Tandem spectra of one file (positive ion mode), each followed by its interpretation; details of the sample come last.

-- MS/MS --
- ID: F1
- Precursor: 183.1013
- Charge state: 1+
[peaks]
mz:55.0544; h:4.72; annotation:C4H7+
mz:67.0542; h:3.30; annotation:C5H7+
mz:83.0490; h:3.01; annotation:C5H7O+
mz:85.0282; h:11.10; annotation:C4H5O2+ loss of C6H10O
mz:93.0697; h:3.68; annotation:C7H9+ loss of C3H6O3
mz:95.0489; h:3.67; annotation:C6H7O+ loss of C4H8O2
mz:95.0853; h:4.42; annotation:C7H11+ loss of C3H4O3
mz:111.0438; h:11.38; annotation:C6H7O2+ loss of C4H8O
mz:113.0231; h:22.19; annotation:C5H5O3+ loss of C5H10
mz:113.9634; h:5.75
mz:119.0853; h:7.59; annotation:C9H11+ loss of CH2O2 + H2O
mz:122.0599; h:9.38
mz:123.0438; h:14.26; annotation:C7H7O2+ loss of C3H8O
mz:123.0800; h:6.02; annotation:C8H11O+ loss of C2H4O2
mz:125.0595; h:6.01; annotation:C7H9O2+ loss of C3H6O
mz:137.0959; h:9.53; annotation:C9H13O+ loss of CH2O2
mz:139.0752; h:6.75; annotation:C8H11O2+ loss of C2H4O
mz:141.0543; h:5.62; annotation:C7H9O3+ loss of C3H6
mz:147.0801; h:5.47; annotation:C10H11O+ loss of 2 H2O
mz:165.0907; h:20.18; annotation:C10H13O2+ loss of H2O
mz:167.0699; h:3.41; annotation:C9H11O3+ loss of CH4
mz:183.1012; h:100.00; annotation:C10H15O3+ precursor
Annotation: Ion formula C10H15O3+; adduct and structure open. (p = 1.00). Eluted at 186 s.

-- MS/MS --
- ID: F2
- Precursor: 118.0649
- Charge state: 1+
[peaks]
mz:53.0388; h:6.47; annotation:C4H5+ loss of C4H3N
mz:91.0541; h:100.00; annotation:C7H7+ loss of HCN
mz:95.0490; h:16.21
mz:118.0649; h:60.84; annotation:C8H8N+ precursor
Annotation: Ion formula C8H8N+; adduct and structure open. (p = 1.00). Eluted at 188 s.

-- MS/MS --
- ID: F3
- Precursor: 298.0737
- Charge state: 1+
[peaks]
mz:130.0649; h:7.93; annotation:C9H8N+
mz:139.0751; h:6.96; annotation:C8H11O2+
mz:164.0525; h:6.50; annotation:C9H10NS+
mz:173.0832; h:8.38
mz:183.0649; h:9.50; annotation:C9H11O4+
mz:197.0805; h:31.10; annotation:C10H13O4+
mz:206.0631; h:45.00; annotation:C11H12NOS+ loss of C2H4O4
mz:207.0661; h:4.03
mz:210.0578; h:6.49; annotation:C10H12NO2S+ loss of C3H4O3
mz:234.0579; h:7.21; annotation:C12H12NO2S+ loss of CH2O2 + H2O
mz:252.0684; h:100.00; annotation:C12H14NO3S+ loss of CH2O2
mz:253.0718; h:8.46
mz:281.1014; h:10.59
mz:298.0738; h:34.42; annotation:C13H16NO5S+ precursor
Annotation: Ion C13H16NO5S+, likely [M+H]+ of C13H15NO5S; structure open. (p = 0.93). Eluted at 188 s.

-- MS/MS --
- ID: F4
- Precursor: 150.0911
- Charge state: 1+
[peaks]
mz:55.0181; h:4.84; annotation:C3H3O+ loss of C6H9N
mz:67.0542; h:3.42; annotation:C5H7+ loss of C4H5NO
mz:79.0541; h:4.71; annotation:C6H7+ loss of C3H5NO
mz:80.0493; h:3.34; annotation:C5H6N+ loss of C4H6O
mz:81.0333; h:3.44; annotation:C5H5O+ loss of C4H7N
mz:81.0697; h:2.22; annotation:C6H9+ loss of C3H3NO
mz:83.0489; h:3.97; annotation:C5H7O+ loss of C4H5N
mz:91.0540; h:2.85; annotation:C7H7+ loss of C2H5NO
mz:93.0697; h:3.97; annotation:C7H9+ loss of C2H3NO
mz:95.0489; h:5.33; annotation:C6H7O+ loss of C3H5N
mz:95.0854; h:5.24; annotation:C7H11+ loss of C2HNO
mz:103.0541; h:2.10; annotation:C8H7+ loss of CH5NO
mz:105.0697; h:10.25; annotation:C8H9+ loss of CH3NO
mz:106.0649; h:18.71; annotation:C7H8N+ loss of C2H4O
mz:109.0646; h:3.06; annotation:C7H9O+ loss of C2H3N
mz:121.0645; h:2.32; annotation:C8H9O+ loss of CH3N
mz:122.0962; h:6.85; annotation:C8H12N+ loss of CO
mz:123.0438; h:3.27
mz:123.0801; h:3.65; annotation:C8H11O+ loss of HCN
mz:132.0804; h:2.61; annotation:C9H10N+ loss of H2O
mz:133.0645; h:8.15; annotation:C9H9O+ loss of NH3
mz:150.0910; h:100.00; annotation:C9H12NO+ precursor
Annotation: Ion formula C9H12NO+; adduct and structure open. (p = 0.99). Eluted at 188 s.

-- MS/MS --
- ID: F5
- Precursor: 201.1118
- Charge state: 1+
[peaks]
mz:69.0698; h:18.71; annotation:C5H9+
mz:79.0541; h:6.71; annotation:C6H7+
mz:81.0697; h:7.79; annotation:C6H9+
mz:85.0282; h:23.50; annotation:C4H5O2+
mz:89.0231; h:6.62; annotation:C3H5O3+
mz:93.0697; h:7.30; annotation:C7H9+
mz:95.0853; h:14.00; annotation:C7H11+
mz:97.0647; h:8.09; annotation:C6H9O+
mz:109.1010; h:6.19; annotation:C8H13+ loss of C2H4O4
mz:113.0231; h:75.59; annotation:C5H5O3+ loss of C5H12O
mz:119.0853; h:18.36; annotation:C9H11+ loss of CH6O4
mz:123.0438; h:5.54; annotation:C7H7O2+ loss of C3H10O2
mz:123.0801; h:12.51; annotation:C8H11O+ loss of C2H6O3
mz:137.0958; h:21.25; annotation:C9H13O+ loss of CH2O2 + H2O
mz:145.0493; h:5.41; annotation:C6H9O4+ loss of C4H8
mz:147.0801; h:11.25; annotation:C10H11O+ loss of 3 H2O
mz:155.1065; h:6.65; annotation:C9H15O2+ loss of CH2O2
mz:159.0914; h:10.71
mz:165.0907; h:40.26; annotation:C10H13O2+ loss of 2 H2O
mz:183.1014; h:100.00; annotation:C10H15O3+ loss of H2O
mz:184.1050; h:6.64
mz:201.1118; h:12.41; annotation:C10H17O4+ precursor
Annotation: Ion formula C10H17O4+; adduct and structure open. (p = 1.00). Eluted at 188 s.

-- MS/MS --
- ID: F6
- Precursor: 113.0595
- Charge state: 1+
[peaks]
mz:57.0337; h:2.60; annotation:C3H5O+ loss of C3H4O
mz:57.0701; h:2.37; annotation:C4H9+ loss of C2O2
mz:67.0542; h:23.62; annotation:C5H7+ loss of CH2O2
mz:68.0495; h:3.53
mz:69.0334; h:50.34; annotation:C4H5O+ loss of C2H4O
mz:69.0699; h:3.39; annotation:C5H9+ loss of CO2
mz:70.0286; h:4.07
mz:71.0490; h:14.40; annotation:C4H7O+ loss of C2H2O
mz:72.9370; h:2.23
mz:79.0541; h:3.46
mz:85.0646; h:4.79; annotation:C5H9O+ loss of CO
mz:95.0489; h:16.09; annotation:C6H7O+ loss of H2O
mz:95.0852; h:2.58
mz:96.0079; h:2.45
mz:96.0806; h:7.46
mz:113.0594; h:100.00; annotation:C6H9O2+ precursor
Annotation: Ion formula C6H9O2+; adduct and structure open. May be an in-source fragment. (p = 1.00). Eluted at 189 s.

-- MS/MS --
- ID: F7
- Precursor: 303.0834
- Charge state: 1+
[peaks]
mz:113.0595; h:17.00; annotation:C6H9O2+
mz:151.0387; h:5.17; annotation:C8H7O3+
mz:163.0363; h:7.41; annotation:C7H8NaO3+
mz:205.0468; h:62.45; annotation:C9H10NaO4+ loss of C5H6O2
mz:206.0544; h:44.87; annotation:C9H11NaO4+•
mz:303.0833; h:100.00; annotation:C14H16NaO6+ precursor
Annotation: Ion C14H16NaO6+, likely [M+Na]+ of C14H16O6; structure open. (p = 0.98). Eluted at 190 s.
Structure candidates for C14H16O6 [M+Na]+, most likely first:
- COc1cc(C(C)(O)C2OC(=O)C=C2C)oc(=O)c1C (in silico), p=0.14
- COC1=CC(=O)OC2(C)C1C1C(OC)=CC(=O)OC12C, p=0.04
- not listed, p=0.82

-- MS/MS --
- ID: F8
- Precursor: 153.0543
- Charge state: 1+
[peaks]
mz:55.0180; h:5.57; annotation:C3H3O+ loss of C5H6O2
mz:67.0542; h:8.90; annotation:C5H7+ loss of C3H2O3
mz:69.0334; h:7.37; annotation:C4H5O+ loss of C4H4O2
mz:79.0541; h:92.68; annotation:C6H7+ loss of C2H2O3
mz:81.0697; h:7.22; annotation:C6H9+ loss of C2O3
mz:83.0489; h:8.53; annotation:C5H7O+ loss of C3H2O2
mz:93.0697; h:13.77
mz:95.0489; h:9.44; annotation:C6H7O+ loss of C2H2O2
mz:97.0282; h:5.86; annotation:C5H5O2+ loss of C3H4O
mz:97.0646; h:6.49; annotation:C6H9O+ loss of C2O2
mz:107.0489; h:100.00; annotation:C7H7O+ loss of CH2O2
mz:107.0853; h:16.48
mz:109.0282; h:5.04; annotation:C6H5O2+ loss of C2H4O
mz:110.0598; h:16.87
mz:111.0438; h:12.93; annotation:C6H7O2+ loss of C2H2O
mz:111.0801; h:6.82
mz:121.0281; h:5.56; annotation:C7H5O2+ loss of CH4O
mz:125.0231; h:6.04; annotation:C6H5O3+ loss of C2H4
mz:125.0595; h:8.03; annotation:C7H9O2+ loss of CO
mz:135.0437; h:28.08; annotation:C8H7O2+ loss of H2O
mz:135.0801; h:9.28
mz:153.0545; h:13.49; annotation:C8H9O3+ precursor
Annotation: Ion C8H9O3+, likely [M+H]+ of C8H8O3; structure open. (p = 0.96). Eluted at 192 s.
Structure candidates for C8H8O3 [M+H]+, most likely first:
- 6,8a-dihydro-4aH-pyrano[3,2-b]pyran-2-one, O=C1C=CC2OCC=CC2O1, p=0.06
- CC1OC1C=C1C=CC(=O)O1 (in silico), p=0.06
- 5-[(E)-4-hydroxybut-2-enylidene]furan-2-one, O=C1C=CC(=CC=CCO)O1, p=0.03
- not listed, p=0.85

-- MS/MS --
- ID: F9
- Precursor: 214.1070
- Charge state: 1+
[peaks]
mz:57.0701; h:9.50; annotation:C4H9+
mz:79.0541; h:7.35; annotation:C6H7+
mz:81.0697; h:4.68; annotation:C6H9+
mz:85.0646; h:6.84; annotation:C5H9O+
mz:86.0962; h:8.15
mz:93.0697; h:9.00; annotation:C7H9+
mz:95.0489; h:8.00; annotation:C6H7O+
mz:95.0853; h:5.15; annotation:C7H11+
mz:100.1119; h:19.18
mz:107.0489; h:4.82; annotation:C7H7O+
mz:121.0645; h:4.28; annotation:C8H9O+ loss of C2H7NO3
mz:151.0736; h:5.50
mz:172.0964; h:100.00; annotation:C8H14NO3+ loss of C2H2O
mz:185.1645; h:5.58
mz:214.1069; h:21.09; annotation:C10H16NO4+ precursor
Annotation: Ion formula C10H16NO4+; adduct and structure open. (p = 1.00). Eluted at 192 s.

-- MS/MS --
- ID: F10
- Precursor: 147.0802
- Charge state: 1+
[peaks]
mz:55.0181; h:6.05; annotation:C3H3O+ loss of C7H8
mz:79.0541; h:2.10; annotation:C6H7+ loss of C4H4O
mz:91.0541; h:30.69; annotation:C7H7+ loss of C3H4O
mz:92.0574; h:1.84
mz:103.0540; h:1.86; annotation:C8H7+ loss of C2H4O
mz:105.0697; h:4.12; annotation:C8H9+ loss of C2H2O
mz:107.0490; h:6.83; annotation:C7H7O+ loss of C3H4
mz:117.0697; h:5.42; annotation:C9H9+ loss of CH2O
mz:118.0650; h:13.57
mz:119.0491; h:2.82; annotation:C8H7O+ loss of C2H4
mz:119.0853; h:35.28; annotation:C9H11+ loss of CO
mz:120.0886; h:2.82
mz:129.0696; h:7.25; annotation:C10H9+ loss of H2O
mz:132.0567; h:4.12; annotation:C9H8O+•
mz:147.0801; h:100.00; annotation:C10H11O+ precursor
Annotation: Ion formula C10H11O+; adduct and structure open. (p = 1.00). Eluted at 193 s.

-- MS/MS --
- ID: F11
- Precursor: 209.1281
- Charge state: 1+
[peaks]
mz:71.0491; h:2.53; annotation:C4H7O+
mz:93.0697; h:2.57; annotation:C7H9+
mz:107.0854; h:2.62; annotation:C8H11+
mz:121.0647; h:2.80; annotation:C8H9O+ loss of C3H8N2O
mz:123.0913; h:2.61; annotation:C7H11N2+ loss of C4H6O2
mz:131.0853; h:2.87; annotation:C10H11+ loss of CH6N2O2
mz:134.0962; h:3.87; annotation:C9H12N+ loss of C2H5NO2
mz:137.1071; h:14.67; annotation:C8H13N2+ loss of C3H4O2
mz:149.0960; h:6.17; annotation:C10H13O+ loss of CH4N2O
mz:151.0387; h:2.69
mz:162.0909; h:4.05; annotation:C10H12NO+ loss of CH5NO
mz:163.1227; h:62.74; annotation:C10H15N2+ loss of CH2O2
mz:164.1266; h:3.42
mz:191.0704; h:3.09
mz:191.1182; h:34.01; annotation:C11H15N2O+ loss of H2O
mz:209.1284; h:100.00; annotation:C11H17N2O2+ precursor
Annotation: Ion formula C11H17N2O2+; adduct and structure open. (p = 0.98). Eluted at 193 s.

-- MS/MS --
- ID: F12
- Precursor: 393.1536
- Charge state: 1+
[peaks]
mz:69.0698; h:8.23; annotation:C5H9+
mz:97.0283; h:16.98; annotation:C5H5O2+
mz:133.0282; h:8.85; annotation:C8H5O2+
mz:135.0438; h:7.17; annotation:C8H7O2+
mz:139.0751; h:13.01; annotation:C8H11O2+
mz:149.0231; h:23.30; annotation:C8H5O3+
mz:150.0263; h:6.94
mz:151.0388; h:9.17; annotation:C8H7O3+
mz:177.0543; h:14.39; annotation:C10H9O3+
mz:195.0649; h:14.00; annotation:C10H11O4+
mz:201.0543; h:10.04; annotation:C12H9O3+
mz:205.0856; h:99.51; annotation:C12H13O3+
mz:206.0894; h:7.11
mz:219.0660; h:7.53
mz:219.1009; h:20.76; annotation:C13H15O3+
mz:261.1117; h:19.51; annotation:C15H17O4+
mz:339.1220; h:12.08; annotation:C20H19O5+ loss of 3 H2O
mz:357.1325; h:100.00; annotation:C20H21O6+ loss of 2 H2O
mz:358.1358; h:14.66
mz:375.1430; h:54.54; annotation:C20H23O7+ loss of H2O
mz:376.1463; h:8.26
mz:393.1480; h:23.40
Annotation: Ion C20H25O8+, likely [M+H]+ of C20H24O8; structure open. (p = 0.85). Eluted at 194 s.

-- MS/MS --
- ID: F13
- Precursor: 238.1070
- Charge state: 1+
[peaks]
mz:60.0445; h:5.88; annotation:C2H6NO+
mz:81.0697; h:5.13; annotation:C6H9+
mz:95.0490; h:12.07; annotation:C6H7O+
mz:105.0697; h:4.52; annotation:C8H9+
mz:109.0646; h:4.46; annotation:C7H9O+
mz:133.0645; h:100.00; annotation:C9H9O+
mz:134.0596; h:8.64; annotation:C8H8NO+
mz:135.0438; h:8.13; annotation:C8H7O2+
mz:137.0596; h:10.22; annotation:C8H9O2+
mz:138.0546; h:5.43; annotation:C7H8NO2+
mz:151.0751; h:4.47; annotation:C9H11O2+ loss of C3H5NO2
mz:152.0702; h:7.32; annotation:C8H10NO2+ loss of C4H6O2
mz:153.0543; h:5.54; annotation:C8H9O3+ loss of C4H7NO
mz:153.0907; h:9.32; annotation:C9H13O2+ loss of C3H3NO2
mz:161.0594; h:11.36; annotation:C10H9O2+ loss of C2H7NO2
mz:178.0858; h:6.45; annotation:C10H12NO2+ loss of C2H4O2
mz:179.0699; h:9.88; annotation:C10H11O3+ loss of C2H5NO
mz:181.0854; h:5.49; annotation:C10H13O3+ loss of C2H3NO
mz:196.0964; h:5.01; annotation:C10H14NO3+ loss of C2H2O
mz:197.0805; h:29.93; annotation:C10H13O4+ loss of C2H3N
mz:198.1121; h:91.16
mz:238.1070; h:25.34; annotation:C12H16NO4+ precursor
Annotation: Ion formula C12H16NO4+; adduct and structure open. (p = 0.98). Eluted at 196 s.

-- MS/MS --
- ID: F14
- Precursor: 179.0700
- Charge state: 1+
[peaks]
mz:55.0181; h:3.54; annotation:C3H3O+
mz:57.0337; h:6.86; annotation:C3H5O+
mz:79.0541; h:7.75; annotation:C6H7+
mz:81.0697; h:3.46; annotation:C6H9+ loss of C4H2O3
mz:85.0282; h:4.12; annotation:C4H5O2+ loss of C6H6O
mz:91.0541; h:5.84; annotation:C7H7+ loss of C3H4O3
mz:95.0489; h:61.91; annotation:C6H7O+ loss of C4H4O2
mz:105.0697; h:33.33; annotation:C8H9+ loss of C2H2O3
mz:107.0489; h:17.96; annotation:C7H7O+ loss of C3H4O2
mz:109.0282; h:3.25; annotation:C6H5O2+ loss of C4H6O
mz:109.0646; h:3.62; annotation:C7H9O+ loss of C3H2O2
mz:111.0438; h:6.77; annotation:C6H7O2+ loss of C4H4O
mz:115.0539; h:3.66; annotation:C9H7+ loss of CH2O2 + H2O
mz:119.0489; h:16.77; annotation:C8H7O+ loss of C2H4O2
mz:123.0437; h:3.58; annotation:C7H7O2+ loss of C3H4O
mz:133.0645; h:40.09; annotation:C9H9O+ loss of CH2O2
mz:135.0438; h:37.94; annotation:C8H7O2+ loss of C2H4O
mz:137.0595; h:13.53; annotation:C8H9O2+ loss of C2H2O
mz:151.0751; h:9.36; annotation:C9H11O2+ loss of CO
mz:161.0593; h:75.68; annotation:C10H9O2+ loss of H2O
mz:162.0631; h:5.02
mz:179.0699; h:100.00; annotation:C10H11O3+ precursor
Annotation: Ion C10H11O3+, likely [M+H]+ of C10H10O3; structure open. (p = 0.87). Eluted at 197 s.
Structure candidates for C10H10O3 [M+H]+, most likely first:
- 3-methyl-3,4-dihydro-1H-isochromene-5,8-dione, CC1CC2=C(CO1)C(=O)C=CC2=O, p=0.11
- not listed, p=0.89

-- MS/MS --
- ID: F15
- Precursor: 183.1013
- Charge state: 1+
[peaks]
mz:55.0544; h:6.61; annotation:C4H7+
mz:67.0542; h:2.72; annotation:C5H7+
mz:83.0490; h:4.81; annotation:C5H7O+
mz:85.0282; h:4.93; annotation:C4H5O2+ loss of C6H10O
mz:91.0540; h:3.34; annotation:C7H7+ loss of C3H8O3
mz:93.0697; h:5.15; annotation:C7H9+ loss of C3H6O3
mz:95.0490; h:2.70; annotation:C6H7O+ loss of C4H8O2
mz:95.0853; h:3.19; annotation:C7H11+ loss of C3H4O3
mz:99.0439; h:4.20; annotation:C5H7O2+ loss of C5H8O
mz:111.0438; h:18.20; annotation:C6H7O2+ loss of C4H8O
mz:113.0230; h:8.25; annotation:C5H5O3+ loss of C5H10
mz:113.9634; h:4.63
mz:119.0853; h:12.05; annotation:C9H11+ loss of CH2O2 + H2O
mz:123.0438; h:12.40; annotation:C7H7O2+ loss of C3H8O
mz:123.0801; h:3.87; annotation:C8H11O+ loss of C2H4O2
mz:125.0595; h:3.72; annotation:C7H9O2+ loss of C3H6O
mz:137.0959; h:5.82; annotation:C9H13O+ loss of CH2O2
mz:139.0751; h:4.60; annotation:C8H11O2+ loss of C2H4O
mz:141.0543; h:4.68; annotation:C7H9O3+ loss of C3H6
mz:147.0802; h:9.72; annotation:C10H11O+ loss of 2 H2O
mz:165.0907; h:19.96; annotation:C10H13O2+ loss of H2O
mz:183.1012; h:100.00; annotation:C10H15O3+ precursor
Annotation: Ion formula C10H15O3+; adduct and structure open. (p = 1.00). Eluted at 197 s.

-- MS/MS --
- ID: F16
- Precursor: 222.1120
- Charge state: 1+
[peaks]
mz:79.0541; h:14.53; annotation:C6H7+
mz:84.0806; h:13.56; annotation:C5H10N+
mz:86.0599; h:17.24; annotation:C4H8NO+
mz:91.0541; h:17.38; annotation:C7H7+
mz:96.0806; h:9.96; annotation:C6H10N+
mz:97.0646; h:11.74; annotation:C6H9O+
mz:97.0884; h:78.66
mz:107.0489; h:12.66; annotation:C7H7O+
mz:107.0853; h:17.90; annotation:C8H11+
mz:117.0696; h:37.45; annotation:C9H9+
mz:119.0489; h:28.27; annotation:C8H7O+
mz:119.0853; h:14.49; annotation:C9H11+
mz:120.0806; h:11.38; annotation:C8H10N+
mz:134.0962; h:14.01; annotation:C9H12N+ loss of C3H4O3
mz:135.0802; h:80.37; annotation:C9H11O+ loss of C3H5NO2
mz:139.0989; h:16.85
mz:145.0645; h:31.15; annotation:C10H9O+ loss of C2H7NO2
mz:162.0910; h:43.31; annotation:C10H12NO+ loss of C2H4O2
mz:163.0750; h:49.85; annotation:C10H11O2+ loss of C2H5NO
mz:180.1015; h:100.00; annotation:C10H14NO2+ loss of C2H2O
mz:181.0854; h:21.01; annotation:C10H13O3+ loss of C2H3N
mz:222.1119; h:85.21; annotation:C12H16NO3+ precursor
Annotation: Ion formula C12H16NO3+; adduct and structure open. (p = 1.00). Eluted at 199 s.

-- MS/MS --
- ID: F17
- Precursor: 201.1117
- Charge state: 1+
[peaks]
mz:67.0543; h:6.35; annotation:C5H7+
mz:69.0699; h:19.46; annotation:C5H9+
mz:79.0541; h:8.59; annotation:C6H7+
mz:81.0697; h:9.01; annotation:C6H9+
mz:85.0283; h:23.72; annotation:C4H5O2+
mz:89.0232; h:5.85; annotation:C3H5O3+
mz:91.0540; h:6.73; annotation:C7H7+
mz:93.0698; h:10.27; annotation:C7H9+
mz:95.0854; h:15.34; annotation:C7H11+
mz:97.0646; h:8.22; annotation:C6H9O+
mz:109.1010; h:9.53; annotation:C8H13+ loss of C2H4O4
mz:113.0231; h:77.15; annotation:C5H5O3+ loss of C5H12O
mz:119.0853; h:25.07; annotation:C9H11+ loss of CH6O4
mz:123.0439; h:9.97; annotation:C7H7O2+ loss of C3H10O2
mz:123.0802; h:11.69; annotation:C8H11O+ loss of C2H6O3
mz:131.9741; h:5.78
mz:137.0959; h:21.79; annotation:C9H13O+ loss of CH2O2 + H2O
mz:147.0802; h:15.83; annotation:C10H11O+ loss of 3 H2O
mz:165.0908; h:45.26; annotation:C10H13O2+ loss of 2 H2O
mz:183.1015; h:100.00; annotation:C10H15O3+ loss of H2O
mz:184.1053; h:6.83
mz:201.1119; h:7.04; annotation:C10H17O4+ precursor
Annotation: Ion formula C10H17O4+; adduct and structure open. (p = 1.00). Eluted at 200 s.

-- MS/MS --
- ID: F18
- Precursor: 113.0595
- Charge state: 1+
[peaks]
mz:57.0337; h:2.01; annotation:C3H5O+ loss of C3H4O
mz:67.0542; h:15.49; annotation:C5H7+ loss of CH2O2
mz:68.0495; h:3.57
mz:69.0335; h:48.51; annotation:C4H5O+ loss of C2H4O
mz:69.0698; h:3.70; annotation:C5H9+ loss of CO2
mz:70.0287; h:4.31
mz:71.0491; h:10.50; annotation:C4H7O+ loss of C2H2O
mz:79.0541; h:4.28
mz:85.0647; h:3.28; annotation:C5H9O+ loss of CO
mz:95.0125; h:2.19
mz:95.0489; h:9.75; annotation:C6H7O+ loss of H2O
mz:95.0854; h:2.10
mz:96.0080; h:2.12
mz:96.0806; h:7.11
mz:113.0595; h:100.00; annotation:C6H9O2+ precursor
Annotation: Ion formula C6H9O2+; adduct and structure open. (p = 1.00). Eluted at 200 s.
Structure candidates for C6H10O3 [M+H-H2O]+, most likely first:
- (Hydroxyethyl)methacrylate, C=C(C)C(=O)OCCO, p=0.14
- not listed, p=0.86

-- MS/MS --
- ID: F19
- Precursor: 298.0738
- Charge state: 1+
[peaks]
mz:69.0334; h:4.67; annotation:C4H5O+
mz:130.0649; h:8.90; annotation:C9H8N+
mz:135.0802; h:6.42; annotation:C9H11O+
mz:164.0524; h:6.16; annotation:C9H10NS+
mz:173.0832; h:8.95
mz:206.0630; h:45.68; annotation:C11H12NOS+ loss of C2H4O4
mz:210.0579; h:7.17; annotation:C10H12NO2S+ loss of C3H4O3
mz:234.0578; h:6.93; annotation:C12H12NO2S+ loss of CH2O2 + H2O
mz:238.0528; h:4.04; annotation:C11H12NO3S+ loss of C2H4O2
mz:252.0683; h:100.00; annotation:C12H14NO3S+ loss of CH2O2
mz:253.0715; h:7.58
mz:298.0737; h:36.08; annotation:C13H16NO5S+ precursor
Annotation: Ion formula C13H16NO5S+; adduct and structure open. (p = 0.98). Eluted at 202 s.

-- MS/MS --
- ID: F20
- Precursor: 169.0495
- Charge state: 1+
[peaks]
mz:67.0542; h:4.24; annotation:C5H7+
mz:79.0541; h:17.19; annotation:C6H7+ loss of C2H2O4
mz:81.0334; h:4.57; annotation:C5H5O+ loss of C3H4O3
mz:81.0697; h:7.31; annotation:C6H9+ loss of C2O4
mz:85.0283; h:5.43; annotation:C4H5O2+ loss of C4H4O2
mz:95.0489; h:9.57; annotation:C6H7O+ loss of C2H2O3
mz:95.0853; h:5.99
mz:107.0490; h:5.33; annotation:C7H7O+ loss of CH2O3
mz:107.0853; h:5.68
mz:108.0886; h:10.08
mz:109.0282; h:8.92; annotation:C6H5O2+ loss of C2H4O2
mz:109.0646; h:6.22
mz:109.1010; h:6.23
mz:123.0438; h:30.93; annotation:C7H7O2+ loss of CH2O2
mz:123.0801; h:8.03
mz:127.0387; h:5.07; annotation:C6H7O3+ loss of C2H2O
mz:128.9504; h:4.03
mz:133.1009; h:4.03
mz:151.0387; h:12.74; annotation:C8H7O3+ loss of H2O
mz:151.0750; h:11.38
mz:151.1114; h:4.15
mz:169.0492; h:100.00; annotation:C8H9O4+ precursor
Annotation: Ion formula C8H9O4+; adduct and structure open. (p = 1.00). Eluted at 202 s.

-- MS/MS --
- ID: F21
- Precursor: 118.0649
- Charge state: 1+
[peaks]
mz:53.0388; h:4.19; annotation:C4H5+ loss of C4H3N
mz:91.0540; h:100.00; annotation:C7H7+ loss of HCN
mz:95.0489; h:11.46
mz:118.0649; h:35.30; annotation:C8H8N+ precursor
Annotation: Ion formula C8H8N+; adduct and structure open. (p = 1.00). Eluted at 203 s.

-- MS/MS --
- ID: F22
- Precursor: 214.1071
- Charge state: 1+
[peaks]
mz:57.0701; h:10.69; annotation:C4H9+
mz:81.0697; h:4.96; annotation:C6H9+
mz:83.0490; h:4.04; annotation:C5H7O+
mz:85.0646; h:7.41; annotation:C5H9O+
mz:86.0598; h:5.13; annotation:C4H8NO+
mz:86.0963; h:8.37; annotation:C5H12N+
mz:95.0490; h:5.94; annotation:C6H7O+
mz:95.0854; h:4.18; annotation:C7H11+
mz:100.1119; h:28.74; annotation:C6H14N+
mz:101.0596; h:4.19; annotation:C5H9O2+
mz:107.0489; h:4.98; annotation:C7H7O+
mz:139.0387; h:4.52; annotation:C7H7O3+ loss of C3H9NO
mz:149.0959; h:4.30
mz:172.0965; h:100.00; annotation:C8H14NO3+ loss of C2H2O
mz:173.0998; h:4.08
mz:185.1645; h:9.13
mz:195.1010; h:4.73
mz:196.0953; h:4.26
mz:214.1070; h:20.70; annotation:C10H16NO4+ precursor
Annotation: Ion formula C10H16NO4+; adduct and structure open. (p = 1.00). Eluted at 205 s.

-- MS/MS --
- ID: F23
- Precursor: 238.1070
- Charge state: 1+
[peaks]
mz:95.0490; h:8.22; annotation:C6H7O+
mz:133.0646; h:6.02; annotation:C9H9O+
mz:134.0597; h:6.80; annotation:C8H8NO+
mz:135.0439; h:5.07; annotation:C8H7O2+
mz:137.0595; h:10.05; annotation:C8H9O2+
mz:149.0594; h:10.50; annotation:C9H9O2+ loss of C3H7NO2
mz:153.0907; h:10.32; annotation:C9H13O2+ loss of C3H3NO2
mz:161.0593; h:7.89; annotation:C10H9O2+ loss of C2H7NO2
mz:177.0542; h:26.98; annotation:C10H9O3+ loss of C2H7NO
mz:178.0579; h:5.34
mz:178.0855; h:5.77; annotation:C10H12NO2+ loss of C2H4O2
mz:179.0335; h:8.09; annotation:C9H7O4+ loss of C3H9N
mz:179.0701; h:5.42; annotation:C10H11O3+ loss of C2H5NO
mz:181.0856; h:5.74; annotation:C10H13O3+ loss of C2H3NO
mz:193.0492; h:8.83; annotation:C10H9O4+ loss of C2H7N
mz:195.0648; h:5.01; annotation:C10H11O4+ loss of C2H5N
mz:196.0965; h:5.52; annotation:C10H14NO3+ loss of C2H2O
mz:197.0805; h:36.08; annotation:C10H13O4+ loss of C2H3N
mz:198.1121; h:100.00
mz:219.0648; h:6.21
mz:221.0805; h:6.14; annotation:C12H13O4+ loss of NH3
mz:238.1069; h:17.70; annotation:C12H16NO4+ precursor
Annotation: Ion formula C12H16NO4+; adduct and structure open. (p = 0.94). Eluted at 207 s.

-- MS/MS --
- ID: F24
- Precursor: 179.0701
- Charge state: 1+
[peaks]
mz:55.0181; h:3.42; annotation:C3H3O+
mz:57.0337; h:10.73; annotation:C3H5O+
mz:79.0541; h:5.53; annotation:C6H7+
mz:81.0697; h:3.21; annotation:C6H9+ loss of C4H2O3
mz:85.0282; h:3.38; annotation:C4H5O2+ loss of C6H6O
mz:91.0540; h:5.34; annotation:C7H7+ loss of C3H4O3
mz:95.0489; h:50.98; annotation:C6H7O+ loss of C4H4O2
mz:105.0697; h:30.76; annotation:C8H9+ loss of C2H2O3
mz:107.0489; h:7.73; annotation:C7H7O+ loss of C3H4O2
mz:109.0282; h:2.85; annotation:C6H5O2+ loss of C4H6O
mz:109.0646; h:3.10; annotation:C7H9O+ loss of C3H2O2
mz:111.0438; h:5.09; annotation:C6H7O2+ loss of C4H4O
mz:115.0540; h:4.21; annotation:C9H7+ loss of CH2O2 + H2O
mz:119.0489; h:14.09; annotation:C8H7O+ loss of C2H4O2
mz:123.0436; h:3.39; annotation:C7H7O2+ loss of C3H4O
mz:133.0645; h:36.01; annotation:C9H9O+ loss of CH2O2
mz:135.0438; h:15.49; annotation:C8H7O2+ loss of C2H4O
mz:137.0595; h:11.13; annotation:C8H9O2+ loss of C2H2O
mz:151.0751; h:7.58; annotation:C9H11O2+ loss of CO
mz:161.0593; h:57.18; annotation:C10H9O2+ loss of H2O
mz:162.0634; h:2.96
mz:179.0699; h:100.00; annotation:C10H11O3+ precursor
Annotation: Ion C10H11O3+, likely [M+H]+ of C10H10O3; structure open. (p = 0.87). Eluted at 208 s.

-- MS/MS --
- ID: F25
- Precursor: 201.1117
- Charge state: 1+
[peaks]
mz:67.0542; h:5.94; annotation:C5H7+
mz:69.0698; h:17.52; annotation:C5H9+
mz:79.0541; h:8.12; annotation:C6H7+
mz:81.0697; h:12.40; annotation:C6H9+
mz:85.0282; h:24.07; annotation:C4H5O2+
mz:89.0231; h:6.48; annotation:C3H5O3+
mz:93.0697; h:11.38; annotation:C7H9+
mz:95.0854; h:17.69; annotation:C7H11+
mz:97.0646; h:7.26; annotation:C6H9O+
mz:109.1010; h:12.77; annotation:C8H13+ loss of C2H4O4
mz:113.0231; h:71.29; annotation:C5H5O3+ loss of C5H12O
mz:119.0853; h:22.63; annotation:C9H11+ loss of CH6O4
mz:123.0437; h:6.41; annotation:C7H7O2+ loss of C3H10O2
mz:123.0801; h:14.00; annotation:C8H11O+ loss of C2H6O3
mz:137.0959; h:22.86; annotation:C9H13O+ loss of CH2O2 + H2O
mz:147.0801; h:14.36; annotation:C10H11O+ loss of 3 H2O
mz:155.0961; h:8.00
mz:157.0580; h:7.03
mz:165.0907; h:48.54; annotation:C10H13O2+ loss of 2 H2O
mz:173.0592; h:7.14
mz:183.1016; h:100.00; annotation:C10H15O3+ loss of H2O
mz:201.1124; h:8.75; annotation:C10H17O4+ precursor
Annotation: Ion formula C10H17O4+; adduct and structure open. (p = 1.00). Eluted at 211 s.

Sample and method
Species: Alternaria
MS platform: Q Exactive
Time: 3 weeks
Material: fungal culture extract
Method: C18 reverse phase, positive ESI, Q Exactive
Extract: ethyl acetate
Project: Chemical and Genetic Fungal Diversity
